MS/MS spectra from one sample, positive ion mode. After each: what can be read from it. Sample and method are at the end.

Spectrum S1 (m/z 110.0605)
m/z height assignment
55.0552 3.56 C4H7+ loss of C2HNO
65.0395 1.19 C5H5+ loss of CH3NO
67.0424 1.06
67.0550 0.63 C5H7+ loss of HNCO
68.0502 1.59 C4H6N+ loss of C2H2O
69.0343 1.08 C4H5O+ loss of C2H3N
69.0456 0.65
82.0531 0.85
82.0659 4.61 C5H8N+ loss of CO
83.0499 6.22 C5H7O+ loss of HCN
83.0609 1.39
93.0454 1.73
93.0707 0.61
110.0606 100.00 precursor
Annotation?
Composition C6H8NO+; not identified further. (p = 0.95). Observed at 10.0 min.

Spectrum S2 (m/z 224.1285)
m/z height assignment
58.0660 14.32 C3H8N+
79.0550 26.86 C6H7+
81.0707 20.85 C6H9+
83.0499 17.52 C5H7O+
91.0550 25.61 C7H7+
93.0706 65.77 C7H9+
95.0863 15.72 C7H11+
97.0655 28.47 C6H9O+
107.0863 16.97 C8H11+
109.0655 16.59 C7H9O+
111.0810 26.71 C7H11O+
121.0654 25.81 C8H9O+
121.1019 15.10 C9H13+
123.0810 30.05 C8H11O+
165.0553 51.51 C9H9O3+ loss of C3H9N
167.0708 15.25 C9H11O3+ loss of C3H7N
207.1386 19.62
224.1287 100.00 precursor
Which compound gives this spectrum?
Composition C12H18NO3+; not identified further. (p = 0.92). Observed at 10.4 min.

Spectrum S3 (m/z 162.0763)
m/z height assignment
58.0297 15.15 C2H4NO+
60.0453 48.68 C2H6NO+
69.0343 12.35 C4H5O+ loss of C2H7NO3
72.0452 8.58 C3H6NO+ loss of C3H6O3
81.0343 9.25 C5H5O+ loss of CH7NO3
84.0452 12.23 C4H6NO+ loss of C2H6O3
85.0292 49.27 C4H5O2+ loss of C2H7NO2
86.0244 37.16 C3H4NO2+ loss of C3H8O2
97.0292 12.62 C5H5O2+ loss of CH7NO2
98.0608 26.66 C5H8NO+ loss of CH2O2 + H2O
103.0549 19.74
107.0861 8.81
116.0712 30.18 C5H10NO2+ loss of CH2O2
126.0555 26.44 C6H8NO2+ loss of 2 H2O
131.0496 40.80
144.0660 100.00 C6H10NO3+ loss of H2O
145.0682 9.60
162.0768 51.56 precursor
What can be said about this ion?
Composition C6H12NO4+; not identified further. (p = 1.00). Observed at 10.0 min.
Candidates, with the chance of each: 2-amino-3,4,5,6-tetrahydroxyhexanal, NC(C=O)C(O)C(O)C(O)CO as [M+H-H2O]+ 0.11; Glucosamine, NC1C(O)OC(CO)C(O)C1O as [M+H-H2O]+ 0.05; 3-amino-2,3-dideoxy-scyllo-inosose, NC1CC(=O)C(O)C(O)C1O as [M+H]+ 0.03; none of these 0.81

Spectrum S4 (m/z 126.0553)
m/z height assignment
53.0395 0.90
69.0343 0.52
70.0658 1.02
80.0503 5.05 C5H6N+ loss of CH2O2
81.0343 3.69 C5H5O+ loss of CH3NO
84.0451 0.54
98.0608 0.89
108.0450 36.47 C6H6NO+ loss of H2O
109.0290 2.00 C6H5O2+ loss of NH3
109.0483 4.45
109.0766 1.09
126.0555 100.00 precursor
What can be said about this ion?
Composition C6H8NO2+; not identified further. (p = 1.00). Observed at 10.0 min.

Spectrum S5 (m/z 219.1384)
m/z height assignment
81.0707 41.31 C6H9+
91.0549 47.51 C7H7+
93.0707 38.91 C7H9+
105.0704 68.22 C8H9+
117.0704 49.87 C9H9+
119.0863 49.91 C9H11+
121.1018 31.58 C9H13+ loss of C5H6O2
131.0860 60.84 C10H11+ loss of C4H8O2
133.1017 69.20 C10H13+ loss of C4H6O2
145.1015 50.67 C11H13+ loss of C3H6O2
147.0808 90.49 C10H11O+ loss of C4H8O
159.1172 92.00 C12H15+ loss of C2H4O2
173.1331 38.22 C13H17+ loss of CH2O2
174.0685 34.31
189.0917 51.60 C12H13O2+ loss of C2H6
201.1277 37.51 C14H17O+ loss of H2O
201.1648 29.44
219.1381 100.00 precursor
Identity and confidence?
Composition C14H19O2+; not identified further. (p = 1.00). Observed at 10.3 min.

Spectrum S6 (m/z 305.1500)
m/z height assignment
91.0547 1.76
108.0815 1.32
109.1019 1.37
122.0605 3.40
124.0763 8.67 C7H10NO+
136.0762 100.00 C8H10NO+
137.0797 7.78
140.0707 1.16
152.0711 22.36 C8H10NO2+
153.0749 2.09
164.0710 96.04 C9H10NO2+
165.0745 10.75
170.0817 6.71 C8H12NO3+
182.0818 21.33 C9H12NO3+
183.0849 2.01
287.1401 12.23 C16H19N2O3+ loss of H2O
288.1443 2.67
305.1506 6.04 precursor
What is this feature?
Composition C16H21N2O4+; not identified further. Likely class: Pyridines and derivatives. (p = 1.00). Observed at 10.0 min.

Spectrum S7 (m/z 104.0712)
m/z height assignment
53.0394 6.24
56.0503 1.77
58.0661 35.18 C3H8N+ loss of CH2O2
60.0817 21.94 C3H10N+ loss of CO2
61.0113 1.23
68.0504 2.14
69.0344 23.40 C4H5O+ loss of H2O + NH3
70.0379 1.25
73.0658 1.44
77.0393 2.23
79.0551 36.00
86.0608 34.86 C4H8NO+ loss of H2O
86.0973 1.50
87.0084 1.21
87.0448 100.00 C4H7O2+ loss of NH3
88.0482 6.62
95.0500 8.13
104.0712 12.90 precursor
Annotation?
Ion C4H10NO2+, likely [M+H]+ of C4H9NO2; structure open. (p = 0.99). Observed at 10.4 min.
Candidates for C4H9NO2 [M+H]+, with the chance of each: gamma-Aminobutyric acid, NCCCC(=O)O 0.16; none of these 0.84

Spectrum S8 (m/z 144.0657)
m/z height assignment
69.0343 8.23 C4H5O+ loss of C2H5NO2
70.0660 11.30 C4H8N+ loss of C2H2O3
80.0502 6.07 C5H6N+ loss of CH2O2 + H2O
81.0342 7.01 C5H5O+ loss of CH5NO2
84.0451 15.88 C4H6NO+ loss of C2H4O2
85.0291 19.37 C4H5O2+ loss of C2H5NO
86.0242 5.58 C3H4NO2+ loss of C3H6O
96.0451 10.18 C5H6NO+ loss of CH4O2
97.0292 8.29 C5H5O2+ loss of CH5NO
98.0608 44.07 C5H8NO+ loss of CH2O2
98.0971 23.21
99.0448 11.80 C5H7O2+ loss of CH3NO
102.0558 5.51 C4H8NO2+ loss of C2H2O
117.0704 6.15
121.9667 14.69
126.0555 23.73 C6H8NO2+ loss of H2O
127.0395 7.29 C6H7O3+ loss of NH3
144.0660 100.00 precursor
What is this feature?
Composition C6H10NO3+; not identified further. (p = 1.00). Observed at 9.5 min.

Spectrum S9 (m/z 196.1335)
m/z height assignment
91.0548 3.16
105.0705 2.54
107.0861 22.68 C8H11+ loss of C3H7NO2
109.0653 6.69 C7H9O+ loss of C4H9NO
122.0605 100.00 C7H8NO+ loss of C4H10O
123.0639 11.24
133.0288 1.76
133.1016 10.84 C10H13+ loss of CH5NO2
135.1173 4.29 C10H15+ loss of CH3NO2
136.0761 2.19
137.0601 11.40 C8H9O2+ loss of C3H9N
161.0964 3.90
163.0993 2.03
165.0549 5.03
178.1230 20.73 C11H16NO+ loss of H2O
179.1069 6.74 C11H15O2+ loss of NH3
179.1260 3.83
196.1336 16.88 precursor
What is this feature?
Composition C11H18NO2+; not identified further. (p = 1.00). Observed at 9.4 min.

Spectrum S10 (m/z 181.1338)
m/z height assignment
79.0550 22.64 C6H7+
81.0706 25.22 C6H9+
91.0549 24.74 C7H7+ loss of C3H10N2O
93.0706 53.08 C7H9+ loss of C3H8N2O
97.0655 21.91 C6H9O+ loss of C4H8N2
112.9674 26.71
119.0862 25.12 C9H11+ loss of CH6N2O
121.0655 57.47 C8H9O+ loss of C2H8N2
121.1017 85.79 C9H13+ loss of CH4N2O
122.0605 23.80 C7H8NO+ loss of C3H9N
123.0812 39.45 C8H11O+ loss of C2H6N2
130.9778 26.90
135.0809 26.68 C9H11O+ loss of CH6N2
136.0762 41.50 C8H10NO+ loss of C2H7N
149.0604 22.50
163.1237 60.45 C10H15N2+ loss of H2O
164.0709 50.63
181.1344 100.00 precursor
What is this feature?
Composition C10H17N2O+; not identified further. (p = 0.99). Observed at 10.4 min.

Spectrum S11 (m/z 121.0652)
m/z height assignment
53.0395 5.55 C4H5+ loss of C4H4O
67.0551 0.96
79.0551 6.25 C6H7+ loss of C2H2O
80.0502 2.39
81.0342 1.24
91.0549 28.83 C7H7+ loss of CH2O
92.0582 3.27
93.0456 3.02
93.0706 44.12 C7H9+ loss of CO
94.0421 1.15
94.0659 4.67
94.0739 6.06
95.0500 8.12 C6H7O+ loss of C2H2
103.0549 32.69 C8H7+ loss of H2O
104.0583 5.06
104.0714 1.03
105.0705 7.84
121.0654 100.00 precursor
What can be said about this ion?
Composition C8H9O+; not identified further. Likely class: Benzene and substituted derivatives. (p = 1.00). Observed at 9.6 min.

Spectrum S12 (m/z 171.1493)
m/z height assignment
55.0552 9.64 C4H7+
70.0660 5.70 C4H8N+
72.0452 88.33 C3H6NO+ loss of C6H13N
83.0863 23.74 C6H11+ loss of C3H8N2O
84.0451 4.65 C4H6NO+ loss of C5H13N
89.0717 95.26 C3H9N2O+ loss of C6H10
90.0748 4.36
98.0609 9.73 C5H8NO+ loss of C4H11N
111.0560 9.41
126.0555 49.27
126.0920 4.70 C7H12NO+ loss of C2H7N
143.0859 5.39
144.0663 6.63
148.9775 8.47
153.0660 11.26
153.1024 4.45
154.0867 5.32
171.1496 100.00 precursor
Which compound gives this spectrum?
Ion C9H19N2O+, likely [M+H]+ of C9H18N2O; structure open. (p = 0.94). Observed at 9.5 min.
Candidates for C9H18N2O [M+H]+, with the chance of each: 3-Cyclohexyl-1,1-dimethylurea, CN(C)C(=O)NC1CCCCC1 0.20; none of these 0.80

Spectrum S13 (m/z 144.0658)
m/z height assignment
69.0344 6.35 C4H5O+ loss of C2H5NO2
70.0660 11.52 C4H8N+ loss of C2H2O3
81.0343 8.55 C5H5O+ loss of CH5NO2
84.0452 15.01 C4H6NO+ loss of C2H4O2
84.0815 5.19
85.0292 16.76 C4H5O2+ loss of C2H5NO
86.0245 5.76 C3H4NO2+ loss of C3H6O
96.0452 11.09 C5H6NO+ loss of CH4O2
97.0291 7.28 C5H5O2+ loss of CH5NO
98.0608 45.78 C5H8NO+ loss of CH2O2
98.0971 27.64
99.0448 10.72 C5H7O2+ loss of CH3NO
102.0555 6.30 C4H8NO2+ loss of C2H2O
117.0703 5.59
121.9667 27.34
126.0555 26.78 C6H8NO2+ loss of H2O
127.0397 5.19 C6H7O3+ loss of NH3
144.0660 100.00 precursor
Which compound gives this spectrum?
Composition C6H10NO3+; not identified further. (p = 1.00). Observed at 10.3 min.

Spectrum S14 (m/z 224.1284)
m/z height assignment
58.0661 12.41 C3H8N+
79.0550 20.61 C6H7+
81.0344 9.07 C5H5O+
81.0706 9.29 C6H9+
91.0550 45.83 C7H7+
93.0706 56.40 C7H9+
95.0499 10.50 C6H7O+
109.0654 10.02 C7H9O+
117.0705 8.81 C9H9+
119.0498 8.56 C8H7O+
121.0653 25.00 C8H9O+
145.0654 15.71 C10H9O+ loss of C2H9NO2
165.0550 46.26 C9H9O3+ loss of C3H9N
178.0872 12.05 C10H12NO2+ loss of C2H6O
206.0824 9.53
207.1135 8.53
207.1384 10.00
224.1286 100.00 precursor
Identity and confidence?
Composition C12H18NO3+; not identified further. (p = 0.95). Observed at 9.6 min.

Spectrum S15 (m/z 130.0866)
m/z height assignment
56.0505 1.83
57.0708 1.68
67.0551 3.57
70.0660 2.61
71.0500 1.52
73.0656 2.60
74.0973 2.84
83.0499 2.53
84.0451 1.89
84.0815 100.00 C5H10N+ loss of CH2O2
85.0655 2.27
85.0849 8.91
91.0550 4.52
95.0500 3.63
103.0549 17.05
112.0764 2.75
113.0603 2.11
130.0868 41.33 precursor
Which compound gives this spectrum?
Composition C6H12NO2+; not identified further. Possibly formed in the source. (p = 1.00). Observed at 10.1 min.

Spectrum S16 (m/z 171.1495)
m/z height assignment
55.0552 7.02 C4H7+
70.0660 4.99 C4H8N+
72.0452 82.52 C3H6NO+ loss of C6H13N
83.0863 26.27 C6H11+ loss of C3H8N2O
84.0816 3.78
89.0717 97.71 C3H9N2O+ loss of C6H10
90.0750 3.81
98.0607 10.05 C5H8NO+ loss of C4H11N
111.0558 7.82
112.0762 4.36 C6H10NO+ loss of C3H9N
126.0555 44.12
126.0919 4.50 C7H12NO+ loss of C2H7N
144.0659 5.70
148.9775 7.19
153.0657 9.07
153.1024 5.34
154.0867 5.74
171.1496 100.00 precursor
Which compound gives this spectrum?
Ion C9H19N2O+, likely [M+H]+ of C9H18N2O; structure open. (p = 0.95). Observed at 10.3 min.
Candidates for C9H18N2O [M+H]+, with the chance of each: 3-Cyclohexyl-1,1-dimethylurea, CN(C)C(=O)NC1CCCCC1 0.20; none of these 0.80

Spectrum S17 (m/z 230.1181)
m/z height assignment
69.0331 3.44
72.0803 2.89
81.0329 2.09
85.0278 2.25
91.0536 2.46
97.0278 3.54
98.0595 1.11
107.0484 1.74
109.0290 1.60
127.0394 1.82
134.0604 1.67
167.0863 1.34
196.0758 1.09
197.0841 3.75
210.0922 1.15
212.1075 100.00 C14H14NO+ loss of H2O
213.1108 20.58
230.1185 10.96 precursor
What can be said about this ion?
Ion C14H16NO2+, likely [M+H]+ of C14H15NO2; structure open. (p = 0.97). Observed at 9.6 min.
Candidates for C14H15NO2 [M+H]+, with the chance of each: 4-[(2-hydroxy-2-phenylethyl)amino]phenol, Oc1ccc(NCC(O)c2ccccc2)cc1 0.19; none of these 0.81

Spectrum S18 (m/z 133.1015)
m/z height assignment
60.0451 3.61
70.0658 4.90
74.0608 3.01
79.0551 6.59 C6H7+ loss of C4H6
88.0764 8.08
91.0550 30.69 C7H7+ loss of C3H6
92.0582 4.05
93.0706 3.69 C7H9+ loss of C3H4
103.0549 3.17 C8H7+ loss of C2H6
105.0706 68.36 C8H9+ loss of C2H4
106.0657 5.71
106.0738 10.56
107.0612 3.40
115.0546 3.00
116.0712 7.97
117.0705 3.47 C9H9+ loss of CH4
131.0861 5.61
133.1017 100.00 precursor
Identity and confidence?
Composition C10H13+; not identified further. Likely class: Benzene and substituted derivatives. (p = 1.00). Observed at 10.1 min.

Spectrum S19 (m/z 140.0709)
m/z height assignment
67.0551 12.85 C5H7+ loss of C2H3NO2
81.0344 16.26 C5H5O+ loss of C2H5NO
81.0706 25.98 C6H9+ loss of CHNO2
85.0291 10.78 C4H5O2+ loss of C3H5N
94.0660 21.04 C6H8N+ loss of CH2O2
95.0501 13.75 C6H7O+ loss of CH3NO
95.0610 19.25
95.0863 30.40
98.0608 10.74 C5H8NO+ loss of C2H2O
98.9849 30.57
112.0399 14.53 C5H6NO2+ loss of C2H4
112.0765 13.66 C6H10NO+ loss of CO
112.0877 16.44
116.9726 10.68
122.0606 42.97 C7H8NO+ loss of H2O
123.0559 38.48
123.0923 22.24
140.0710 100.00 precursor
What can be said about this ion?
Composition C7H10NO2+; not identified further. (p = 0.99). Observed at 10.4 min.

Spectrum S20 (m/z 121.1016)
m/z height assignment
53.0394 5.02 C4H5+ loss of C5H8
65.0394 3.89 C5H5+ loss of C4H8
66.0472 5.15
67.0550 3.67 C5H7+ loss of C4H6
79.0550 25.10 C6H7+ loss of C3H6
80.0503 6.28
91.0549 27.08 C7H7+ loss of C2H6
93.0453 6.27
93.0706 56.79 C7H9+ loss of C2H4
94.0420 13.04
94.0658 19.53
94.0737 6.62
95.0499 7.11
103.0549 16.88
105.0705 67.72 C8H9+ loss of CH4
106.0729 6.64
119.0861 10.57
121.1017 100.00 precursor
What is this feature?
Composition C9H13+; not identified further. Possibly formed in the source. (p = 0.96). Observed at 9.9 min.

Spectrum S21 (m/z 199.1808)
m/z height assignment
69.0707 3.11
72.0452 7.60 C3H6NO+
74.0973 100.00 C4H12N+
75.1007 5.54
81.0705 2.95
83.0862 7.20 C6H11+
95.0861 3.01
100.0764 30.76 C5H10NO+ loss of C6H13N
109.0766 3.49
121.0767 7.87
128.9513 3.22
135.0917 5.90
139.1123 2.80
146.9616 4.21
163.0872 13.04
181.0983 8.58
182.0819 4.16
199.1811 31.69 precursor
What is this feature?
Ion C11H23N2O+, likely [M+H]+ of C11H22N2O; structure open. Likely class: Organic carbonic acids and derivatives. (p = 0.96). Observed at 10.3 min.
Candidates for C11H22N2O [M+H]+, with the chance of each: 3-cyclohexyl-1,1-diethylurea, CCN(CC)C(=O)NC1CCCCC1 0.17; 3-(cyclopentylmethyl)-1,1-diethylurea, CCN(CC)C(=O)NCC1CCCC1 0.05; none of these 0.78

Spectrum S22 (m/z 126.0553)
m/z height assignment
53.0396 0.57
69.0344 1.11
80.0502 6.03 C5H6N+ loss of CH2O2
81.0342 4.32 C5H5O+ loss of CH3NO
85.0292 0.94
98.0607 0.94
108.0450 47.58 C6H6NO+ loss of H2O
109.0289 2.12 C6H5O2+ loss of NH3
109.0483 5.19
109.0768 1.72
126.0555 100.00 precursor
What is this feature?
Composition C6H8NO2+; not identified further. (p = 1.00). Observed at 9.2 min.

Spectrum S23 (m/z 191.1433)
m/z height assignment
58.0661 11.03
91.0550 9.41 C7H7+
93.0708 13.31 C7H9+ loss of C6H10O
95.0862 13.81 C7H11+ loss of C6H8O
105.0705 37.99 C8H9+ loss of C5H10O
107.0861 14.56 C8H11+ loss of C5H8O
119.0861 9.39 C9H11+ loss of C4H8O
121.1016 12.89 C9H13+ loss of C4H6O
131.0497 17.31
131.0862 24.23 C10H11+ loss of C3H8O
133.0654 51.51 C9H9O+ loss of C4H10
133.1016 100.00 C10H13+ loss of C3H6O
134.1050 18.01
145.1014 12.38 C11H13+ loss of C2H6O
149.1329 8.69 C11H17+ loss of C2H2O
173.1330 52.83 C13H17+ loss of H2O
174.1369 12.52
191.1436 46.00 precursor
Annotation?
Composition C13H19O+; not identified further. (p = 1.00). Observed at 9.9 min.
Candidates for C13H18O [M+H]+, with the chance of each: 4-(2,6,6-trimethylcyclohex-2-en-1-ylidene)but-3-en-2-one, CC(=O)C=C=C1C(C)=CCCC1(C)C 0.10; 4-(2,4,4-trimethylcyclohexa-1,5-dien-1-yl)but-3-en-2-one, CC(=O)C=CC1=C(C)CC(C)(C)C=C1 0.04; none of these 0.86

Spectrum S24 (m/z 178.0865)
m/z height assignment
55.0187 3.59 C3H3O+
88.0222 5.95
91.0549 20.90 C7H7+ loss of C3H5NO2
105.0705 5.81 C8H9+ loss of C2H3NO2
109.0654 2.64 C7H9O+ loss of C3H3NO
119.0497 30.13 C8H7O+ loss of C2H5NO
119.0859 2.40 C9H11+ loss of CHNO2
133.0652 3.72 C9H9O+ loss of CH3NO
133.1015 3.86
134.0603 4.05 C8H8NO+ loss of C2H4O
135.0686 3.75 C8H9NO+•
137.0601 2.87 C8H9O2+ loss of C2H3N
147.0444 28.56 C9H7O2+ loss of CH5N
150.0916 4.10 C9H12NO+ loss of CO
151.0759 10.68 C9H11O2+ loss of HCN
160.0760 15.47 C10H10NO+ loss of H2O
161.0599 7.59 C10H9O2+ loss of NH3
178.0867 100.00 precursor
Best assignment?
Composition C10H12NO2+; not identified further. (p = 0.99). Observed at 9.7 min.

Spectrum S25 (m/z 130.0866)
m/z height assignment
56.0505 2.08
57.0708 2.26
67.0550 3.71
70.0658 2.74
73.0656 11.46 C4H9O+ loss of C2H3NO
74.0972 3.13
83.0498 2.28
84.0452 2.34
84.0815 100.00 C5H10N+ loss of CH2O2
85.0656 2.70
85.0847 10.09
91.0549 7.07
95.0498 3.48
103.0548 32.47
112.0761 3.22
113.0603 2.58
116.0622 2.17
130.0867 44.17 precursor
What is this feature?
Ion C6H12NO2+, likely [M+H]+ of C6H11NO2; structure open. (p = 0.91). Observed at 9.3 min.

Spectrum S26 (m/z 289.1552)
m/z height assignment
91.0551 1.04
93.0706 1.55
124.0763 3.43
136.0762 49.71 C8H10NO+
137.0797 4.89
138.0918 35.50 C8H12NO+
139.0953 3.52
140.0710 2.00
152.0710 7.60 C8H10NO2+
164.0710 100.00 C9H10NO2+
165.0746 11.33
200.1077 4.53 C13H14NO+ loss of C3H7NO2
212.1073 3.10
226.1230 1.19
230.1178 2.42
289.1552 2.18 precursor
Annotation?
Composition C16H21N2O3+; not identified further. (p = 1.00). Observed at 10.1 min.

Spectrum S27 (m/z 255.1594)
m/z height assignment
57.0709 25.24 C4H9+
69.0708 21.90 C5H9+
79.0550 28.66 C6H7+
81.0708 20.74 C6H9+
85.0656 27.42 C5H9O+
91.0550 21.39 C7H7+
93.0706 44.19 C7H9+
95.0863 35.28 C7H11+
107.0496 18.71 C7H7O+
107.0862 22.41 C8H11+
125.0968 19.29 C8H13O+
131.0861 18.55 C10H11+
173.1333 20.04 C13H17+ loss of CH6O4
191.1439 24.32 C13H19O+ loss of CH2O2 + H2O
219.1386 36.30 C14H19O2+ loss of 2 H2O
237.1489 100.00 C14H21O3+ loss of H2O
238.1518 19.96
255.1564 18.63
What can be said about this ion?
Ion C14H23O4+, likely [M+H]+ of C14H22O4; structure open. (p = 0.80). Observed at 10.1 min.

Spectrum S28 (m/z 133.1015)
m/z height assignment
60.0452 2.72
70.0658 3.44
74.0608 3.58
79.0550 5.91 C6H7+ loss of C4H6
88.0764 6.05
91.0550 30.40 C7H7+ loss of C3H6
92.0581 5.40
93.0706 6.90 C7H9+ loss of C3H4
98.0607 1.61
105.0705 100.00 C8H9+ loss of C2H4
106.0658 4.53
106.0738 12.83
107.0609 3.58
116.0712 5.26
117.0703 5.07 C9H9+ loss of CH4
118.0783 3.15
131.0858 7.84
133.1016 99.41 precursor
Which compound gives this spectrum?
Composition C10H13+; not identified further. (p = 1.00). Observed at 9.3 min.

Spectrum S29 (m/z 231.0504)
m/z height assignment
55.0552 13.33 C4H7+
57.0345 20.80 C3H5O+
67.0552 13.05 C5H7+
69.0343 5.06 C4H5O+
69.0708 100.00 C5H9+
71.0501 5.53 C4H7O+
79.0551 17.80 C6H7+
81.0707 26.88 C6H9+
83.0500 12.59 C5H7O+
93.0707 41.92
95.0863 20.06
97.0293 6.78 C5H5O2+
97.0656 24.52 C6H9O+
97.1020 27.27
111.1175 10.16
121.1018 36.87
139.1122 43.75
174.1285 6.63
Identity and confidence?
Composition C9H11O7+; not identified further. Another ion of the same compound would help confirm this. (p = 0.92). Observed at 10.5 min.

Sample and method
Organism or sample type: Cyrtopodium glutiniferum
MS platform: Q Exactive Plus
Preparation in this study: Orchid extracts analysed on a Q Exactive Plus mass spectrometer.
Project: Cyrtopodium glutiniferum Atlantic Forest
